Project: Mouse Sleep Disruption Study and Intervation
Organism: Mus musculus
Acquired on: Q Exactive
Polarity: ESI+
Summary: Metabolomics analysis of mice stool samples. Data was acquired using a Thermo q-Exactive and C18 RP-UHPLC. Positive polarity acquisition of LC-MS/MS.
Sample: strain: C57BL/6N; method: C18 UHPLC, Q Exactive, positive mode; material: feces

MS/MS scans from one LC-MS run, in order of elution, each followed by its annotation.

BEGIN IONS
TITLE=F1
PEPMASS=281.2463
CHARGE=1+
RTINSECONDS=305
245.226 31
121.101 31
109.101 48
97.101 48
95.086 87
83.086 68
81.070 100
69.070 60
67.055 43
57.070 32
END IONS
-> The ion is C18H33O2+.
Fragment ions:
245.226 = C18H29+ loss of 2 H2O
121.101 = C9H13+
109.101 = C8H13+
97.101 = C7H13+
95.086 = C7H11+
83.086 = C6H11+
81.070 = C6H9+
69.070 = C5H9+
67.055 = C5H7+
57.070 = C4H9+

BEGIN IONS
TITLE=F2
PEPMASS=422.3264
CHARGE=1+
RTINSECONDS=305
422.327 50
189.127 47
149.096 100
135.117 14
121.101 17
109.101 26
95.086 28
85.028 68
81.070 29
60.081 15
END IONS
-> The ion is C25H44NO4+. Class: Fatty Acyls.
Fragment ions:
422.327 = precursor
189.127 = C13H17O+
149.096 = C10H13O+
135.117 = C10H15+
121.101 = C9H13+
109.101 = C8H13+
95.086 = C7H11+
85.028 = C4H5O2+
81.070 = C6H9+
60.081 = C3H10N+

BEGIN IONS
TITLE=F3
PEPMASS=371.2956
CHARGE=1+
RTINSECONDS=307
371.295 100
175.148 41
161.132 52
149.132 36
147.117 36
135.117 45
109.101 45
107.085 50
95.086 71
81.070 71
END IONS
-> The ion is C25H39O2+.
Fragment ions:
371.295 = precursor
175.148 = C13H19+
161.132 = C12H17+
149.132 = C11H17+
147.117 = C11H15+
135.117 = C10H15+
109.101 = C8H13+
107.085 = C8H11+
95.086 = C7H11+
81.070 = C6H9+

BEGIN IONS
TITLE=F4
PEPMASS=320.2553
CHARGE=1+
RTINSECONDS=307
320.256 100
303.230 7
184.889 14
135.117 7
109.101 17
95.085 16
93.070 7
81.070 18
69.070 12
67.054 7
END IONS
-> The ion is C20H34NO2+.
Fragment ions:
320.256 = precursor
303.230 = C20H31O2+ loss of NH3
135.117 = C10H15+
109.101 = C8H13+
95.085 = C7H11+
93.070 = C7H9+
81.070 = C6H9+
69.070 = C5H9+
67.054 = C5H7+

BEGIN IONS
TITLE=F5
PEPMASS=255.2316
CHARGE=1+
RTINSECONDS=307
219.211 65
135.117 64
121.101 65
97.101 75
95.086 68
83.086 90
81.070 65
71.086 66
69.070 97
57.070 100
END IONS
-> The ion is C16H31O2+.
Fragment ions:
219.211 = C16H27+ loss of 2 H2O
135.117 = C10H15+
121.101 = C9H13+
97.101 = C7H13+
95.086 = C7H11+
83.086 = C6H11+
81.070 = C6H9+
71.086 = C5H11+
69.070 = C5H9+
57.070 = C4H9+

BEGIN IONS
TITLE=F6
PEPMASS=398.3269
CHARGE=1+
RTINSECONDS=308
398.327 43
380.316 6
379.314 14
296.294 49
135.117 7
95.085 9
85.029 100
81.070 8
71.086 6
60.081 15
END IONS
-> Fragments are those of a acylcarnitine. Mass fits CAR 16:1, C23H43NO4, as [M+H]+.
Fragment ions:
398.327 = precursor
296.294 = C19H38NO+
135.117 = C10H15+
95.085 = C7H11+
85.029 = C4H5O2+
81.070 = C6H9+
71.086 = C5H11+
60.081 = C3H10N+

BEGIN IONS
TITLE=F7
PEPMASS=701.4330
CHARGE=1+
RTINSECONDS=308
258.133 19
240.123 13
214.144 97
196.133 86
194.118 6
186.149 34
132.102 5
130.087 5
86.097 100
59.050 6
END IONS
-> C34H61N4O11+; most likely C34H57N3O11 as [M+NH4]+. No structure assigned. Class: Peptidomimetics.
Candidates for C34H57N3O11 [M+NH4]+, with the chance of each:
CCC(C(=O)O)C1C(=O)OC(C(C)C)C(=O)N(C)C(C(C)C)C(=O)OC(C(C)C)C(=O)N(C)C(C(C)C)C(=O)OC(C(C)C)C(=O)N1C (in silico): 0.06
CC(C)C1OC(=O)C(C(C)C)N(C)C(=O)C(C(C)C)OC(=O)C(C(C)CC(=O)O)N(C)C(=O)C(C(C)C)OC(=O)C(C(C)C)N(C)C1=O (in silico): 0.04
CCC(C(=O)O)C1OC(=O)C(C(C)C)N(C)C(=O)C(C(C)C)OC(=O)C(C(C)C)N(C)C(=O)C(C(C)C)OC(=O)C(C(C)C)N(C)C1=O (in silico): 0.03
something else: 0.87
Fragment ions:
258.133 = C12H20NO5+
240.123 = C12H18NO4+
214.144 = C11H20NO3+
196.133 = C11H18NO2+
194.118 = C11H16NO2+
186.149 = C10H20NO2+
132.102 = C6H14NO2+
130.087 = C6H12NO2+
86.097 = C5H12N+
59.050 = C3H7O+

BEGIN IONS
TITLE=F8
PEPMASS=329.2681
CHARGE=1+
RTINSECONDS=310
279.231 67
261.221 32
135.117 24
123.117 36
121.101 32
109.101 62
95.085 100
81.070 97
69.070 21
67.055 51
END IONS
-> C19H37O4+; most likely C19H36O4 as [M+H]+. No structure assigned.
Fragment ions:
279.231 = C18H31O2+ loss of CH6O2
261.221 = C18H29O+ loss of CH8O3
135.117 = C10H15+
123.117 = C9H15+
121.101 = C9H13+
109.101 = C8H13+
95.085 = C7H11+
81.070 = C6H9+
69.070 = C5H9+
67.055 = C5H7+
